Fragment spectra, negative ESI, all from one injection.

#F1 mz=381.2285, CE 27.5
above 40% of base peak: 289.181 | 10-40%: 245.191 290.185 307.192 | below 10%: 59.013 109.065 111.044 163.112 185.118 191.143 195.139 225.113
Ion formula C21H33O6-; adduct and structure open.
Peak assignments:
  191.143 = C13H19O-
  195.139 = C12H19O2-
  225.113 = C12H17O4-
  245.191 = C17H25O-
  289.181 = C18H25O3-
  307.192 = C18H27O4-

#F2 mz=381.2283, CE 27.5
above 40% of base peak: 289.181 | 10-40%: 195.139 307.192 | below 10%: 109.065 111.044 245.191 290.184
Ion formula C21H33O6-; adduct and structure open.
Peak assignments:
  195.139 = C12H19O2-
  245.191 = C17H25O-
  289.181 = C18H25O3-
  307.192 = C18H27O4-

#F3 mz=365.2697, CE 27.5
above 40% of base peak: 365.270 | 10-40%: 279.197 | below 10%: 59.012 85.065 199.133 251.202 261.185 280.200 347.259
Ion formula C22H37O4-; adduct and structure open.
Peak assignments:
  199.133 = C11H19O3-
  279.197 = C17H27O3-
  347.259 = C22H35O3-
  365.270 = C22H37O4- precursor

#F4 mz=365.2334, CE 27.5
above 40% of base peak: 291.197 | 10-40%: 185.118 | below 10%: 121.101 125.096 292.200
Ion formula C21H33O5-; adduct and structure open.
Peak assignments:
  185.118 = C10H17O3-
  291.197 = C18H27O3-

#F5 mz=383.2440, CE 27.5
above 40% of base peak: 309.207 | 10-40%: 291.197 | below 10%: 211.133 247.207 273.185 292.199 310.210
Ion formula C21H35O6-; adduct and structure open.
Peak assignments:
  291.197 = C18H27O3-
  309.207 = C18H29O4-

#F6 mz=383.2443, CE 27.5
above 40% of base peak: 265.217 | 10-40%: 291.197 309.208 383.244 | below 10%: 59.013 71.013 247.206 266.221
Ion formula C21H35O6-; adduct and structure open.
Peak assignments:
  247.206 = C17H27O-
  265.217 = C17H29O2-
  291.197 = C18H27O3-
  309.208 = C18H29O4-
  383.244 = C21H35O6- precursor

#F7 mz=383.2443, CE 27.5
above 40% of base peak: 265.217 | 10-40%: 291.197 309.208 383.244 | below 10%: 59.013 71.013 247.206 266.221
Ion formula C21H35O6-; adduct and structure open.
Peak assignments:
  247.206 = C17H27O-
  265.217 = C17H29O2-
  291.197 = C18H27O3-
  309.208 = C18H29O4-
  383.244 = C21H35O6- precursor

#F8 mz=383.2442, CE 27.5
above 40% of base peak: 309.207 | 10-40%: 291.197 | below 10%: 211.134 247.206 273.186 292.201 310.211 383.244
Ion formula C21H35O6-; adduct and structure open.
Peak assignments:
  291.197 = C18H27O3-
  309.207 = C18H29O4-
  383.244 = C21H35O6- precursor

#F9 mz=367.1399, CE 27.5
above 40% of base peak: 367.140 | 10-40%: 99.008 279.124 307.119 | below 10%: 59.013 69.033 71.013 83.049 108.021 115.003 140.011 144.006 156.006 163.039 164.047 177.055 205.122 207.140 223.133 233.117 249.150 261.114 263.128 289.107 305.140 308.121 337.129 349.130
Ion formula C18H23O8-; adduct and structure open.
Peak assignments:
  156.006 = C6H4O5-•
  163.039 = C9H7O3-
  164.047 = C9H8O3-•
  177.055 = C10H9O3-
  207.140 = C13H19O2-
  223.133 = C13H19O3-
  249.150 = C15H21O3-
  261.114 = C15H17O4-
  263.128 = C15H19O4-
  279.124 = C15H19O5-
  305.140 = C17H21O5-
  307.119 = C16H19O6-
  337.129 = C17H21O7-
  349.130 = C18H21O7-
  367.140 = C18H23O8- precursor

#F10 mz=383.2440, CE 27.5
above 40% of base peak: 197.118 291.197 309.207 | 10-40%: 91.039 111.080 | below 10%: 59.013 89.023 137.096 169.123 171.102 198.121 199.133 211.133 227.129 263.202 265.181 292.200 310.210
Ion formula C21H35O6-; adduct and structure open.
Peak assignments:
  169.123 = C10H17O2-
  197.118 = C11H17O3-
  199.133 = C11H19O3-
  211.133 = C12H19O3-
  227.129 = C12H19O4-
  263.202 = C17H27O2-
  291.197 = C18H27O3-
  309.207 = C18H29O4-

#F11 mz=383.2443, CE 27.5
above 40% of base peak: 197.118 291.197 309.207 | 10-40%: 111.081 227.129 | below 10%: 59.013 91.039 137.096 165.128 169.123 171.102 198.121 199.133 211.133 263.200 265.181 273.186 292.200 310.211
Ion formula C21H35O6-; adduct and structure open.
Peak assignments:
  169.123 = C10H17O2-
  197.118 = C11H17O3-
  199.133 = C11H19O3-
  227.129 = C12H19O4-
  291.197 = C18H27O3-
  309.207 = C18H29O4-

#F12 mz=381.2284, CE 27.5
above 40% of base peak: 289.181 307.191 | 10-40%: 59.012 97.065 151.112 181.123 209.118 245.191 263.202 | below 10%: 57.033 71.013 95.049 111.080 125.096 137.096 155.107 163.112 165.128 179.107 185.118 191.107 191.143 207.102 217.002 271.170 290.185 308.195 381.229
Ion formula C21H33O6-; adduct and structure open.
Peak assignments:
  151.112 = C10H15O-
  165.128 = C11H17O-
  181.123 = C11H17O2-
  185.118 = C10H17O3-
  209.118 = C12H17O3-
  245.191 = C17H25O-
  263.202 = C17H27O2-
  289.181 = C18H25O3-
  307.191 = C18H27O4-
  381.229 = C21H33O6- precursor

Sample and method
Organism listed for the study: Albizia julibrissin
MS platform: Q Exactive
Project: Reference metabolome of Albizia julibrissin, several tissues, redundant spectra removed
